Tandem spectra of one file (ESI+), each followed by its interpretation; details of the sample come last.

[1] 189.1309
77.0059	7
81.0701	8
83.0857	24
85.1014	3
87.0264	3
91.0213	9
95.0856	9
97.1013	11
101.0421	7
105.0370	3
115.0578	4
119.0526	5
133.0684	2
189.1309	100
Ion C10H21OS+, likely [M+H]+ of C10H20OS; structure open. tR 7.5 min.
Structure candidates for C10H20OS [M+H]+, most likely first: CCCCCCCCCC=S=O (in silico), p=0.14; none of these, p=0.86
Peaks: 189.1309 precursor; 133.0684 C6H13OS+ loss of C4H8; 119.0526 C5H11OS+ loss of C5H10; 115.0578 C6H11S+ loss of C4H10O; 105.0370 C4H9OS+ loss of C6H12; 101.0421 C5H9S+ loss of C5H12O; 97.1013 C7H13+ loss of C3H8OS; 95.0856 C7H11+ loss of C3H10OS; 91.0213 C3H7OS+ loss of C7H14; 87.0264 C4H7S+; 85.1014 C6H13+; 83.0857 C6H11+; 81.0701 C6H9+; 77.0059 C2H5OS+

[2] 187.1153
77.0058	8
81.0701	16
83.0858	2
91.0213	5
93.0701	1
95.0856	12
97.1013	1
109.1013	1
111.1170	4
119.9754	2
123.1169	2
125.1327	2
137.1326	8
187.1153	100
The ion is C10H19OS+. tR 6.4 min.
Peaks: 187.1153 precursor; 137.1326 C10H17+ loss of H2OS; 125.1327 C9H17+ loss of CH2OS; 123.1169 C9H15+ loss of CH4OS; 111.1170 C8H15+ loss of C2H4OS; 109.1013 C8H13+ loss of C2H6OS; 97.1013 C7H13+ loss of C3H6OS; 95.0856 C7H11+ loss of C3H8OS; 93.0701 C7H9+ loss of C3H10OS; 91.0213 C3H7OS+ loss of C7H12; 83.0858 C6H11+; 81.0701 C6H9+; 77.0058 C2H5OS+

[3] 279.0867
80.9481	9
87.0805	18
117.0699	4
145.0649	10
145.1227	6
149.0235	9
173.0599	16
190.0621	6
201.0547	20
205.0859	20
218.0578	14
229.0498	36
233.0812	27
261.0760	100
Ion C14H15O6+, likely [M+H]+ of C14H14O6; structure open. tR 6.8 min.
Structure candidates for C14H14O6 [M+H]+, most likely first: COc1cc(C=CC(=O)C=CC(=O)O)cc(OC)c1O (in silico), p=0.05; COc1cc(C=CC(=O)O)c(OC)cc1C=CC(=O)O, p=0.05; COC(=O)C1Cc2ccc(OC)c(O)c2C(=O)C1=CO, p=0.03; none of these, p=0.87
Peaks: 261.0760 C14H13O5+ loss of H2O; 233.0812 C13H13O4+ loss of CH2O2; 229.0498 C13H9O4+ loss of CH6O2; 218.0578 C12H10O4+•; 205.0859 C12H13O3+ loss of C2H2O3; 201.0547 C12H9O3+ loss of C2H6O3; 173.0599 C11H9O2+; 149.0235 C8H5O3+; 145.0649 C10H9O+; 117.0699 C9H9+

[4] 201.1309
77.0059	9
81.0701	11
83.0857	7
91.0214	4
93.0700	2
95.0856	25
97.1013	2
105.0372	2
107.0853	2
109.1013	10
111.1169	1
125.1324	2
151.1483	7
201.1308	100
The ion is C11H21OS+. tR 7.8 min.
Peaks: 201.1308 precursor; 151.1483 C11H19+ loss of H2OS; 125.1324 C9H17+ loss of C2H4OS; 111.1169 C8H15+ loss of C3H6OS; 109.1013 C8H13+ loss of C3H8OS; 107.0853 C8H11+ loss of C3H10OS; 105.0372 C4H9OS+ loss of C7H12; 97.1013 C7H13+; 95.0856 C7H11+; 93.0700 C7H9+; 91.0214 C3H7OS+; 83.0857 C6H11+; 81.0701 C6H9+; 77.0059 C2H5OS+

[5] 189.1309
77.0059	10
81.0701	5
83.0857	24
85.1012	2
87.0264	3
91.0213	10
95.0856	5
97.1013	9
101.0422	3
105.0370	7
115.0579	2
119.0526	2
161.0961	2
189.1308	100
Ion C10H21OS+, likely [M+H]+ of C10H20OS; structure open. tR 7.1 min.
Structure candidates for C10H20OS [M+H]+, most likely first: CCCCCCCCCC=S=O (in silico), p=0.14; none of these, p=0.86
Peaks: 189.1308 precursor; 119.0526 C5H11OS+ loss of C5H10; 115.0579 C6H11S+ loss of C4H10O; 105.0370 C4H9OS+ loss of C6H12; 101.0422 C5H9S+ loss of C5H12O; 97.1013 C7H13+ loss of C3H8OS; 95.0856 C7H11+ loss of C3H10OS; 91.0213 C3H7OS+ loss of C7H14; 87.0264 C4H7S+; 85.1012 C6H13+; 83.0857 C6H11+; 81.0701 C6H9+; 77.0059 C2H5OS+

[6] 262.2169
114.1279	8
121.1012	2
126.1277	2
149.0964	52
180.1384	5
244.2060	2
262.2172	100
The ion is C17H28NO+. tR 6.4 min.
Peaks: 262.2172 precursor; 180.1384 C11H18NO+ loss of C6H10; 149.0964 C10H13O+; 114.1279 C7H16N+

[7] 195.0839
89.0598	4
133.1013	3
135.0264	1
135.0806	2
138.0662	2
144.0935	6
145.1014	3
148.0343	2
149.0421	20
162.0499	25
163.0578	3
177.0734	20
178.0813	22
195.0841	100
The ion is C11H15OS+. tR 6.2 min.
Peaks: 195.0841 precursor; 178.0813 C11H14S+•; 177.0734 C11H13S+ loss of H2O; 163.0578 C10H11S+ loss of CH4O; 162.0499 C10H10S+•; 149.0421 C9H9S+ loss of C2H6O; 145.1014 C11H13+ loss of H2OS; 144.0935 C11H12+•; 135.0806 C9H11O+ loss of C2H4S; 135.0264 C8H7S+ loss of C3H8O

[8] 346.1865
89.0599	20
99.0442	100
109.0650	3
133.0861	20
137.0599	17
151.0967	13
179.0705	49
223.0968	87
Ion C16H28NO7+, likely [M+NH4]+ of C16H24O7; structure open. tR 6.7 min.
Structure candidates for C16H24O7 [M+NH4]+, most likely first: COc1ccc(OCCC(=O)OCCOCCOCCO)cc1 (in silico), p=0.13; none of these, p=0.87
Peaks: 179.0705 C10H11O3+; 151.0967 C6H15O4+; 137.0599 C8H9O2+; 99.0442 C5H7O2+; 89.0599 C4H9O2+

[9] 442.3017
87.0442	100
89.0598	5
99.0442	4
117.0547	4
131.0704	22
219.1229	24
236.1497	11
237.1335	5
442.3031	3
Ion C20H44NO9+, likely [M+NH4]+ of C20H40O9; structure open. tR 6.6 min.
Peaks: 442.3031 precursor; 237.1335 C10H21O6+; 236.1497 C10H22NO5+; 219.1229 C10H19O5+; 131.0704 C6H11O3+; 99.0442 C5H7O2+; 89.0598 C4H9O2+; 87.0442 C4H7O2+

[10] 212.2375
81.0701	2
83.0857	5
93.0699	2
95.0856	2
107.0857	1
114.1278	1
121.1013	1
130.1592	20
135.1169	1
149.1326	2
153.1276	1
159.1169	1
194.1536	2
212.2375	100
Ion C14H30N+, likely [M+H]+ of C14H29N; structure open. tR 6.6 min.
Peaks: 212.2375 precursor; 130.1592 C8H20N+ loss of C6H10; 114.1278 C7H16N+ loss of C7H14; 95.0856 C7H11+; 83.0857 C6H11+; 81.0701 C6H9+

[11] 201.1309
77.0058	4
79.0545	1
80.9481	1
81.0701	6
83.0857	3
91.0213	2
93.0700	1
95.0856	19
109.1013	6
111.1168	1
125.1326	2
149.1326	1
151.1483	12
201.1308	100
The ion is C11H21OS+. tR 6.9 min.
Peaks: 201.1308 precursor; 151.1483 C11H19+ loss of H2OS; 149.1326 C11H17+ loss of H4OS; 125.1326 C9H17+ loss of C2H4OS; 111.1168 C8H15+ loss of C3H6OS; 109.1013 C8H13+ loss of C3H8OS; 95.0856 C7H11+; 93.0700 C7H9+; 91.0213 C3H7OS+; 83.0857 C6H11+; 81.0701 C6H9+; 77.0058 C2H5OS+

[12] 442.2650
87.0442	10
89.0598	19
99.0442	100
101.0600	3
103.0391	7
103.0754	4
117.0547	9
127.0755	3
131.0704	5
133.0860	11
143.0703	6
Ion C19H40NO10+, likely [M+NH4]+ of C19H36O10; structure open. tR 6.2 min.
Structure candidates for C19H36O10 [M+NH4]+, most likely first: C=CC(=O)OCCOCCOCCOCCOCCOCCOCCOCCO, p=0.22; none of these, p=0.78
Peaks: 143.0703 C7H11O3+; 131.0704 C6H11O3+; 117.0547 C5H9O3+; 103.0391 C4H7O3+; 99.0442 C5H7O2+; 89.0598 C4H9O2+; 87.0442 C4H7O2+

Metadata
Source given for the study: environmental samples
MS platform: Q Exactive
Preparation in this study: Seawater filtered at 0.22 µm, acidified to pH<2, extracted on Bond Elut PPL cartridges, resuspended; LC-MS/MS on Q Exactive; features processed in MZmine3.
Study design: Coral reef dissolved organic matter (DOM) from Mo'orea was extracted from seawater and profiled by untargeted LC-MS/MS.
Method: Q Exactive LC-MS/MS, PPL extract
Material: seawater DOM (PPL extract)
Setting: coral reef, Mo'orea
Project: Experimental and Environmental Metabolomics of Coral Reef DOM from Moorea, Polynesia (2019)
